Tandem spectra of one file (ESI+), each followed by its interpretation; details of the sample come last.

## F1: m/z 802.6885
184.0737 19
503.4053 168
505.4219 216
507.4424 15
517.4235 32 C33H57O4+
522.5250 18
531.4393 61 C34H59O4+
545.4530 23
547.4673 15
559.4692 18
561.4869 26 C36H65O4+
573.4861 136 C37H65O4+
575.5007 59 C37H67O4+
587.5005 56 C38H67O4+
599.4957 19
601.5157 474 C39H69O4+
622.6046 15
661.6066 29
687.6205 47
784.7501 43
785.6630 60 C50H89O6+ (loss of NH3)
802.6859 999 C50H92NO6+ (precursor)
Interpretation: Level 3: TG 47:4 | C50H88O6 | [M+NH4]+. It comes off at 9.6 min.

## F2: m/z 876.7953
239.2360 29
247.2417 20
265.2519 73 C18H33O+
313.2727 30
339.2887 36
575.4982 357
576.5040 87
577.5111 999 C36H67NO4+•
578.5234 102
578.8870 21
579.0892 83
579.5244 256
601.6016 23
602.5183 61
603.5272 856 C38H69NO4+•
604.5455 26
605.5406 174 C38H71NO4+•
841.7535 21
859.7664 155
873.9858 55
876.7902 494
Interpretation: The ion is C55H106NO6+. Class: Glycerolipids. Estimated probability 0.99. It comes off at 10.7 min.

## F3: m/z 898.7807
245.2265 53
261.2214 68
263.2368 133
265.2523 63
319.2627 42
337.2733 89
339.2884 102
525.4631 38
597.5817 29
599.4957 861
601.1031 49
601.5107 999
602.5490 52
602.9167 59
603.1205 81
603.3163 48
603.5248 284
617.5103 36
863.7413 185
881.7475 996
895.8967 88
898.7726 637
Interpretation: No confident match or formula. It comes off at 10.3 min.

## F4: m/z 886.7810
263.2367 31 C18H31O+
339.2885 16
573.4844 41 C37H65O4+
575.5010 21
587.5000 665 C38H67O4+
589.5148 779
591.5302 42
599.5004 247 C39H67O4+
601.5152 652
603.5291 54
613.5148 20
615.5311 48 C40H71O4+
851.7409 34
869.7537 264
883.9376 24
886.7759 999
Interpretation: Level 4: C56H104NO6+. It comes off at 10.4 min.

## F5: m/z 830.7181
337.2724 22 C21H37O3+
531.4387 96 C34H59O4+
533.4540 340 C34H61O4+
535.4692 102 C34H63O4+
545.4530 101
547.4665 53
557.4531 51
559.4698 247 C36H63O4+
561.4849 126 C36H65O4+
571.4689 120 C37H63O4+
573.4846 249 C37H65O4+
575.5000 96 C37H67O4+
585.4838 63
587.5000 91 C38H67O4+
589.5154 25
599.4998 75
601.5154 142 C39H69O4+
603.5317 16 C39H71O4+
689.6377 27
795.6776 23
813.6917 153
830.7159 999 C52H96NO6+ (precursor)
Interpretation: Level 3: TG 49:4 | C52H92O6 | [M+NH4]+. Sum composition; the individual chains are not resolved. It comes off at 9.9 min.

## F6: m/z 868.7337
135.1177 32
237.2214 42 C16H29O+
243.2107 39
245.2263 31
261.2215 160 C18H29O+
263.2370 87 C18H31O+
311.2582 62 C19H35O3+
317.2478 68 C21H33O2+
335.2580 35
337.2738 99 C21H37O3+
523.4479 44 C36H59O2+
569.4536 102 C37H61O4+
571.4666 941
573.4820 834
575.4979 53
597.4818 916
599.4975 572
601.5138 65
833.6966 216
851.7038 999
865.9487 82
868.7291 777
Interpretation: The ion is best explained as C55H98NO6+. It comes off at 9.8 min.

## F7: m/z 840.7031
189.1635 13
233.1907 17 C16H25O+
263.2371 17
311.2584 12
337.2738 51 C21H37O3+
339.2882 16
519.4379 15
541.4224 62 C35H57O4+
543.4385 327 C35H59O4+
545.4539 125 C35H61O4+
547.4695 21 C35H63O4+
569.4537 180 C37H61O4+
571.4692 89 C37H63O4+
573.4846 435 C37H65O4+
595.4689 23 C39H63O4+
597.4838 95
599.5005 355 C39H67O4+
601.5153 199
805.6621 37
823.6777 248 C53H91O6+ (loss of NH3)
838.0055 17
840.7002 999 C53H94NO6+ (precursor)
Interpretation: Level 3: TG 50:6 | C53H90O6 | [M+NH4]+. It comes off at 9.6 min.

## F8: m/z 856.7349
261.2209 25 C18H29O+
263.2369 18
337.2729 27 C21H37O3+
557.4537 70 C36H61O4+
559.4695 510 C36H63O4+
561.4846 279 C36H65O4+
571.4698 186 C37H63O4+
573.4847 119 C37H65O4+
575.5007 18
583.4689 19
585.4852 199 C38H65O4+
587.5007 130 C38H67O4+
589.5158 11
597.4856 175 C39H65O4+
599.5006 262 C39H67O4+
601.5131 67
821.6924 44
839.7069 299
856.7314 999 C54H98NO6+ (precursor)
Interpretation: Lipid: TG 51:5 (C54H94O6, [M+NH4]+). It comes off at 9.9 min.

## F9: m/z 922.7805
203.1808 10
269.2268 13 C20H29+
287.2378 19 C20H31O+
337.2746 21 C21H37O3+
339.2872 17
575.5032 25 C37H67O4+
597.4866 9
599.5012 65 C39H67O4+
601.5178 293 C39H69O4+
603.5405 13
623.5021 116 C41H67O4+
625.5176 156 C41H69O4+
627.5306 23
649.5198 15 C43H69O4+
651.5344 10
887.7441 13 C59H99O5+ (loss of H2O + NH3)
905.7502 172
919.8254 10
922.7816 999 C59H104NO6+ (precursor)
Interpretation: The ion is C59H104NO6+. Class: Glycerolipids. Estimated probability 1.00. It comes off at 10.2 min.

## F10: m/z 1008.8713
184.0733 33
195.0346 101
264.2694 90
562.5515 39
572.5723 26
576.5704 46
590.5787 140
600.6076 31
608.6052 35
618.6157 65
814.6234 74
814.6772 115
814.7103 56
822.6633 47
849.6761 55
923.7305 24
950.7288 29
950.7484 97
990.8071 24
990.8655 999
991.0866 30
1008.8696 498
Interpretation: No annotation. It comes off at 9.8 min.

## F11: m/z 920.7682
203.1793 11
263.2363 6
269.2259 11 C20H29+
285.2209 8
287.2364 17 C20H31O+
337.2712 35
339.2900 12 C21H39O3+
573.4830 14
575.4984 7
597.4829 14
599.5005 277 C39H67O4+
601.5146 140
605.5476 26 C39H73O4+
619.5244 51
621.4802 60 C40H63NO4+•
621.5414 17
623.4989 153
625.5158 23 C41H69O4+
649.5155 9
885.7275 11
903.7348 135
920.7634 999 C59H102NO6+ (precursor)
Interpretation: Precursor ion composition C59H102NO6+; no structure assigned. It comes off at 10.1 min.

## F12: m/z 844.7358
237.2208 68 C16H29O+
245.2259 51 C18H29+
261.2206 42 C18H29O+
263.2359 144 C18H31O+
311.2570 86 C19H35O3+
319.2623 36
337.2724 70 C21H37O3+
545.4496 431
547.4639 999 C34H61NO4+•
549.0007 70
549.4842 214
571.4664 222
573.4792 951 C36H63NO4+•
574.4905 34
575.0525 81
575.4940 245 C36H65NO4+•
599.4944 632 C38H65NO4+•
601.5106 400 C38H67NO4+•
809.6929 144
827.6999 633
842.0247 80
844.7247 430
Interpretation: The ion is C53H98NO6+. Class: Glycerolipids. Estimated probability 1.00. It comes off at 10.0 min.

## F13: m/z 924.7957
203.1787 7
265.2509 6
269.2254 7 C20H29+
287.2370 13 C20H31O+
289.2520 8 C20H33O+
337.2722 7
339.2882 21 C21H39O3+
575.5029 13 C37H67O4+
577.5152 20
597.4804 8
599.5009 34 C39H67O4+
601.5151 131
603.5296 172
625.5147 179
627.5292 134
629.5449 17
651.5278 24
889.7493 10
907.7667 138
921.8286 6
924.7939 999 C59H106NO6+ (precursor)
Interpretation: Formula only (level 4): ion C59H106NO6+; adduct uncertain. It comes off at 10.4 min.

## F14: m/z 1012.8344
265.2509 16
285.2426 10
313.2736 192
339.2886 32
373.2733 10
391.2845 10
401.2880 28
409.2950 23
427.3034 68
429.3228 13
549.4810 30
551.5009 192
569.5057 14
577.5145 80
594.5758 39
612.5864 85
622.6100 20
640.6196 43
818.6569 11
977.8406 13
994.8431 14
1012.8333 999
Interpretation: No annotation. It comes off at 9.7 min.

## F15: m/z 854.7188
263.2381 15 C18H31O+
337.2721 21 C21H37O3+
545.4527 44
547.4700 35 C35H63O4+
555.4373 15
557.4565 126 C36H61O4+
559.4694 129 C36H63O4+
561.4836 10
569.4541 36 C37H61O4+
571.4673 66
573.4830 52
583.4721 27 C38H63O4+
585.4833 28
587.5014 49 C38H67O4+
595.4712 17 C39H63O4+
597.4856 140 C39H65O4+
599.4999 110 C39H67O4+
601.5160 39 C39H69O4+
819.6757 14
836.7881 15
837.6934 123 C54H93O6+ (loss of NH3)
854.7181 999 C54H96NO6+ (precursor)
Interpretation: [M+NH4]+ of TG 51:6, C54H92O6 (rule-based lipid annotation). It comes off at 9.8 min.

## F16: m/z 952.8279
265.2561 7
297.2625 7
315.2711 11
339.2882 13 C21H39O3+
599.4941 5
601.4991 10
601.5262 12
603.5323 136 C39H71O4+
625.5311 7
627.5184 9
629.5528 21 C41H73O4+
631.5616 19
651.5306 22
653.5469 231 C43H73O4+
655.5569 35 C42H73NO4+•
655.5837 12 C40H79O6+
917.7918 8
935.8033 115 C61H107O6+ (loss of NH3)
949.7812 7
952.8234 999 C61H110NO6+ (precursor)
Interpretation: [M+NH4]+ of TG 58:6, C61H106O6 (rule-based lipid annotation). It comes off at 10.6 min.

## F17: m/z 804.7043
505.4226 190 C32H57O4+
507.4400 249 C32H59O4+
509.4536 28 C32H61O4+
519.4379 115 C33H59O4+
521.4529 31
531.4388 61 C34H59O4+
533.4543 154 C34H61O4+
535.4725 39 C34H63O4+
545.4556 79 C35H61O4+
547.4695 152 C35H63O4+
549.4891 26 C35H65O4+
559.4692 94 C36H63O4+
561.4845 105 C36H65O4+
573.4852 65 C37H65O4+
575.5008 181 C37H67O4+
587.5006 77 C38H67O4+
589.5152 81
601.5157 73 C39H69O4+
603.5306 147
689.6426 93 C45H85O4+
787.6707 62
804.7015 999 C50H94NO6+ (precursor)
Interpretation: The ion is best explained as C50H94NO6+. It comes off at 9.9 min.

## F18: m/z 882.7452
261.2202 16 C18H29O+
263.2363 13 C18H31O+
325.2717 6
337.2730 16 C21H37O3+
561.4876 19 C36H65O4+
571.4659 26
573.4780 52 C36H63NO4+•
575.4901 23 C36H65NO4+•
583.4700 27 C38H63O4+
585.4843 204 C38H65O4+
587.5012 161 C38H67O4+
589.5144 10
597.4823 170
599.4963 107
601.5096 42 C38H67NO4+•
611.5041 10 C40H67O4+
615.5316 6
847.7138 12 C56H95O5+ (loss of H2O + NH3)
853.7143 21 C54H95NO6+•
864.8070 7
865.7144 184
882.7478 999 C56H100NO6+ (precursor)
Interpretation: The ion is best explained as C56H100NO6+. It comes off at 10.0 min.

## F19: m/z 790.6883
263.2373 88 C18H31O+
265.2531 32
337.2734 29
339.2878 31
491.4062 875
493.4210 999
495.4383 100 C31H59O4+
517.4227 365 C33H57O4+
519.4369 861
521.4540 178 C33H61O4+
545.4543 357 C35H61O4+
547.4695 425 C35H63O4+
549.4854 58 C35H65O4+
573.4841 748
575.4998 589
601.5150 907
603.5314 124 C39H71O4+
605.5482 71 C39H73O4+
755.6478 53
773.6588 280
788.1473 55
790.6821 766
Interpretation: The ion is best explained as C49H92NO6+. It comes off at 9.7 min.

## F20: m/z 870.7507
237.2209 56 C16H29O+
245.2260 56 C18H29+
261.2212 87 C18H29O+
263.2363 140 C18H31O+
311.2574 78 C19H35O3+
319.2625 45 C21H35O2+
337.2730 112 C21H37O3+
525.4616 32
571.4657 430
573.4799 999 C36H63NO4+•
574.8483 35
575.0525 61
575.2395 44
575.4943 291 C36H65NO4+•
597.4830 207
599.4951 971 C38H65NO4+•
601.1031 49
601.5091 318 C38H67NO4+•
835.7089 201
853.7153 866
867.9558 88
870.7408 494
Interpretation: The ion is C55H100NO6+. Estimated probability 1.00. It comes off at 10.0 min.

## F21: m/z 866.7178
233.1906 13
261.2211 20 C18H29O+
263.2357 15 C18H31O+
335.2581 11
337.2729 28 C21H37O3+
545.4531 15
551.4974 12
567.4385 26 C37H59O4+
569.4537 353 C37H61O4+
571.4695 278 C37H63O4+
573.4846 66 C37H65O4+
577.5152 13
593.5079 29
595.4691 112 C39H63O4+
597.4839 176
599.5002 331 C39H67O4+
601.5170 16 C39H69O4+
807.5899 10
831.6752 39
849.6905 311
863.9388 17
866.7146 999 C55H96NO6+ (precursor)
Interpretation: Formula only (level 4): ion C55H96NO6+; adduct uncertain. It comes off at 9.7 min.

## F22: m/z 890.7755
279.2336 21 C18H31O2+
573.4834 18
575.4998 173
577.5177 329 C37H69O4+
589.4788 46
591.4960 649 C37H67O5+
593.5109 81 C37H69O5+
601.5167 17 C39H69O4+
603.5319 212 C39H71O4+
617.5112 590 C39H69O5+
619.5272 78
855.7353 25
872.7009 13
873.7492 270
886.7275 15
890.7718 999 C55H104NO7+ (precursor)
Interpretation: [M+NH4]+ of TG 52:3;O, C55H100O7; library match, given at the level the spectrum supports. Compound class: triacylglycerol. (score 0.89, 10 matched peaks). It comes off at 9.7 min.

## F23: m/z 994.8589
195.0357 71
264.2680 83 C18H34N+
548.5365 56
558.5609 40 C38H72NO+
576.5668 122
604.5963 26
976.8488 999 C60H114NO8+ (loss of H2O)
994.8568 410 C60H116NO9+ (precursor)
Interpretation: C60H116NO9+; most likely C60H115NO9 as [M+H]+. No structure assigned. Estimated probability 0.91. It comes off at 9.7 min.
Possible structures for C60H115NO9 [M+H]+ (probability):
  CCCCCCCCCCCCCC=CC(O)C(COC1OC(CO)C(O)C(O)C1OC(=O)CCCCCCCCCCCCCCC)NC(=O)CCCCCCCCCCCCCCCCCCC (in silico) (0.17)
  CCCCCCCCCCCCCC=CC(O)C(COC1OC(COC(=O)CCCCCCCCCCCCCCC)C(O)C(O)C1O)NC(=O)CCCCCCCCCCCCCCCCCCC (in silico) (0.04)
  other (0.79)

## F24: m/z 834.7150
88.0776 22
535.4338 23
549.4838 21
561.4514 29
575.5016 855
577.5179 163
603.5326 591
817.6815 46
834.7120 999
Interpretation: Unknown. It comes off at 9.6 min.

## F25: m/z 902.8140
247.2415 25
263.2362 26
265.2517 81 C18H33O+
339.2881 74 C21H39O3+
575.4988 57
577.5138 30
601.5113 418 C38H67NO4+•
602.5203 30
603.5258 999 C38H69NO4+•
604.5626 86
604.5887 36
604.9296 62
604.9713 30
605.1376 95
605.3286 97
605.5392 296 C38H71NO4+•
629.5452 79
867.7694 40
885.7805 302
899.9141 63
902.8028 505
Interpretation: The ion is C57H108NO6+. Class: Glycerolipids. Estimated probability 1.00. It comes off at 10.7 min.

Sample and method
Source: Mus musculus
Method: QTOF positive mode
Time: 36 weeks of age
Treatment: high-fat diet (54% kcal lard)
Strain: BKS (C57BLKS/J)
Genotype: db/+ heterozygote
Material: sciatic nerve
Dataset: Metabolomics Workbench ST000780 - GNPS - High fat diet and sciatic nerves functions
